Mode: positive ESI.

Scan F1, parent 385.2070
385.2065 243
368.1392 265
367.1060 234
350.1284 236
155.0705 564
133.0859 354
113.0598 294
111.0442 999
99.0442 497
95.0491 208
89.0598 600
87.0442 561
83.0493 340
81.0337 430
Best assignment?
Ion C16H33O10+, likely [M+H]+ of C16H32O10; structure open. RT 2.6 min.
Fragment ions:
  385.2065 = C16H33O10+ (precursor)
  155.0705 = C8H11O3+
  133.0859 = C6H13O3+
  113.0598 = C6H9O2+
  111.0442 = C6H7O2+
  99.0442 = C5H7O2+
  95.0491 = C6H7O+
  89.0598 = C4H9O2+
  87.0442 = C4H7O2+
  83.0493 = C5H7O+
  81.0337 = C5H5O+

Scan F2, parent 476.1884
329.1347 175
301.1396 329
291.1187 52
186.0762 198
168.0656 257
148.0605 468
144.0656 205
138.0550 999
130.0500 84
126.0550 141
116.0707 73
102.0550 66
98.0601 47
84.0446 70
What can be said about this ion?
(anNAM)-Ae, C19H29N3O11, [M+H]+, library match (level 2). SMILES CC(=O)NC1C2OCC(O2)C(O)C1OC(C)C(=O)NC(C)C(=O)NC(CCC(=O)O)C(=O)O. RT 2.7 min.
Fragment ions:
  329.1347 = C14H21N2O7+ (piece *C(=O)C(C)NC(=O)C(C)OC1C(O)C2COC(O2)C1NC(C)=O)
  301.1396 = C13H21N2O6+ (piece *C(C)NC(=O)C(C)OC1C(O)C2COC(O2)C1NC(C)=O)
  186.0762 = C8H12NO4+ (piece *C1C(O)C2COC(O2)C1NC(C)=O)
  168.0656 = C8H10NO3+
  148.0605 = C5H10NO4+ (piece *NC(CCC(=O)O)C(=O)O)
  144.0656 = C6H10NO3+
  138.0550 = C7H8NO2+
  130.0500 = C5H8NO3+
  126.0550 = C6H8NO2+
  116.0707 = C5H10NO2+
  102.0550 = C4H8NO2+
  98.0601 = C5H8NO+

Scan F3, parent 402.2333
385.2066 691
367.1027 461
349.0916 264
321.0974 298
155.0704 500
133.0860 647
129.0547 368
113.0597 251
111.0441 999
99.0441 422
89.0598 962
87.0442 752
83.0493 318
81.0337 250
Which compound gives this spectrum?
Ion C16H36NO10+, likely [M+NH4]+ of C16H32O10; structure open. Likely class: Organooxygen compounds. RT 2.7 min.
Fragment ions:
  385.2066 = C16H33O10+ (loss of NH3)
  155.0704 = C8H11O3+
  133.0860 = C6H13O3+
  129.0547 = C6H9O3+
  113.0597 = C6H9O2+
  111.0441 = C6H7O2+
  99.0441 = C5H7O2+
  89.0598 = C4H9O2+
  87.0442 = C4H7O2+
  83.0493 = C5H7O+
  81.0337 = C5H5O+

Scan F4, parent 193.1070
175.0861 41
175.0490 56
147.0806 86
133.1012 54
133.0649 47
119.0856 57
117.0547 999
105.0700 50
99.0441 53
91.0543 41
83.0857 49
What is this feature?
Ion C8H17O5+, likely [M+H]+ of C8H16O5; structure open. RT 2.8 min.
Possible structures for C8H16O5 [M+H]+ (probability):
  2-(2-methoxyethoxy)ethyl 2-methoxyacetate, COCCOCCOC(=O)COC (0.08)
  2-(2-methoxyethoxy)ethyl 2-hydroxypropanoate, COCCOCCOC(=O)C(C)O (0.04)
  other (0.88)
Fragment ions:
  117.0547 = C5H9O3+ (loss of C3H8O2)
  99.0441 = C5H7O2+ (loss of C3H10O3)
  91.0543 = C7H7+
  83.0857 = C6H11+

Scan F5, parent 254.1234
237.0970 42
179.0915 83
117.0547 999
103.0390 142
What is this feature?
Ion C9H20NO7+, likely [M+NH4]+ of C9H16O7; structure open. RT 2.8 min.
Fragment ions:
  237.0970 = C9H17O7+ (loss of NH3)
  179.0915 = C7H15O5+ (loss of C2H5NO2)
  117.0547 = C5H9O3+
  103.0390 = C4H7O3+

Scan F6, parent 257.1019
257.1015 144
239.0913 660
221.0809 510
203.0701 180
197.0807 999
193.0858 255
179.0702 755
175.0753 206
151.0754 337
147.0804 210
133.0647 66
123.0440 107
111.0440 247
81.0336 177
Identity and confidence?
The ion is C12H17O6+. RT 2.9 min.
Fragment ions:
  257.1015 = C12H17O6+ (precursor)
  239.0913 = C12H15O5+ (loss of H2O)
  221.0809 = C12H13O4+ (loss of 2 H2O)
  203.0701 = C12H11O3+ (loss of 3 H2O)
  197.0807 = C10H13O4+ (loss of C2H4O2)
  193.0858 = C11H13O3+ (loss of CH2O2 + H2O)
  179.0702 = C10H11O3+ (loss of C2H6O3)
  175.0753 = C11H11O2+ (loss of CH6O4)
  151.0754 = C9H11O2+
  147.0804 = C10H11O+
  133.0647 = C9H9O+
  123.0440 = C7H7O2+
  111.0440 = C6H7O2+
  81.0336 = C5H5O+

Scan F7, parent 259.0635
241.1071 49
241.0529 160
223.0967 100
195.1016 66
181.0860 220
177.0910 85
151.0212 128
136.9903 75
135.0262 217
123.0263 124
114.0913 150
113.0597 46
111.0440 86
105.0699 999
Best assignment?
Ion C11H15O5S+, likely [M+H]+ of C11H14O5S; structure open. Likely class: Benzene and substituted derivatives. RT 2.9 min.
Fragment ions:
  241.0529 = C11H13O4S+ (loss of H2O)
  195.1016 = C11H15O3+ (loss of O2S)
  181.0860 = C10H13O3+ (loss of CH2O2S)
  177.0910 = C11H13O2+ (loss of H2O3S)
  151.0212 = C8H7OS+
  136.9903 = C3H5O4S+
  135.0262 = C8H7S+
  123.0263 = C7H7S+
  113.0597 = C6H9O2+
  111.0440 = C6H7O2+
  105.0699 = C8H9+

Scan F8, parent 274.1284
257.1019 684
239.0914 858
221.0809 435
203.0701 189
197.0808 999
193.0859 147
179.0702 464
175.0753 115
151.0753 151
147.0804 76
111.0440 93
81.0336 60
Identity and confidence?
Ion C12H20NO6+, likely [M+NH4]+ of C12H16O6; structure open. RT 3.0 min.
Fragment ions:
  257.1019 = C12H17O6+ (loss of NH3)
  239.0914 = C12H15O5+ (loss of H2O + NH3)
  221.0809 = C12H13O4+ (loss of 2 H2O + NH3)
  203.0701 = C12H11O3+ (loss of H9NO3)
  197.0808 = C10H13O4+ (loss of C2H7NO2)
  193.0859 = C11H13O3+ (loss of CH7NO3)
  179.0702 = C10H11O3+ (loss of C2H9NO3)
  175.0753 = C11H11O2+ (loss of CH9NO4)
  151.0753 = C9H11O2+
  147.0804 = C10H11O+
  111.0440 = C6H7O2+
  81.0336 = C5H5O+

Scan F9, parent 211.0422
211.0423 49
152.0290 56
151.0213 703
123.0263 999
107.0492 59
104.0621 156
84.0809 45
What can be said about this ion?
The ion is C10H11O3S+. RT 3.0 min.
Fragment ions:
  211.0423 = C10H11O3S+ (precursor)
  151.0213 = C8H7OS+ (loss of C2H4O2)
  123.0263 = C7H7S+ (loss of C3H4O3)
  107.0492 = C7H7O+
  104.0621 = C8H8+•

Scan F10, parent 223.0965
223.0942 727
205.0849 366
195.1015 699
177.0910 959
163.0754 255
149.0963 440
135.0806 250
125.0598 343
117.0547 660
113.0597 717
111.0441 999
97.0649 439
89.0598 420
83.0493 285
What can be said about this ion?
No confident match or formula. RT 3.0 min.

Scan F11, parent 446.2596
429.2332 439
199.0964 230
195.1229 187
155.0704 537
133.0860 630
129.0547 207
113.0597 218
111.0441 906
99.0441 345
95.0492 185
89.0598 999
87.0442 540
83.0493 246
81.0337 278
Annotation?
Ion C18H40NO11+, likely [M+NH4]+ of C18H36O11; structure open. RT 3.0 min.
Fragment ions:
  429.2332 = C18H37O11+ (loss of NH3)
  199.0964 = C10H15O4+
  195.1229 = C8H19O5+
  155.0704 = C8H11O3+
  133.0860 = C6H13O3+
  129.0547 = C6H9O3+
  113.0597 = C6H9O2+
  111.0441 = C6H7O2+
  99.0441 = C5H7O2+
  95.0492 = C6H7O+
  89.0598 = C4H9O2+
  87.0442 = C4H7O2+
  83.0493 = C5H7O+
  81.0337 = C5H5O+

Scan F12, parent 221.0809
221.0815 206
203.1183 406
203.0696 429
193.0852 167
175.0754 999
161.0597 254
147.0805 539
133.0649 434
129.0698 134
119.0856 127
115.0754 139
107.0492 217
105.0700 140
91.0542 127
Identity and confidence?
The ion is C12H13O4+. RT 3.1 min.
Fragment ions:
  221.0815 = C12H13O4+ (precursor)
  203.0696 = C12H11O3+ (loss of H2O)
  193.0852 = C11H13O3+ (loss of CO)
  175.0754 = C11H11O2+ (loss of CH2O2)
  161.0597 = C10H9O2+ (loss of C2H4O2)
  147.0805 = C10H11O+ (loss of C2H2O3)
  133.0649 = C9H9O+ (loss of C3H4O3)
  129.0698 = C10H9+ (loss of C2H4O4)
  119.0856 = C9H11+
  107.0492 = C7H7O+
  105.0700 = C8H9+
  91.0542 = C7H7+

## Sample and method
Source given for the study: environmental samples
MS platform: Q Exactive
Study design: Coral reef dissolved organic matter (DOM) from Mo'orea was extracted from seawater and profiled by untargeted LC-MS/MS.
Material: seawater DOM (PPL extract)
Method: Q Exactive LC-MS/MS, PPL extract
Setting: coral reef, Mo'orea
Title: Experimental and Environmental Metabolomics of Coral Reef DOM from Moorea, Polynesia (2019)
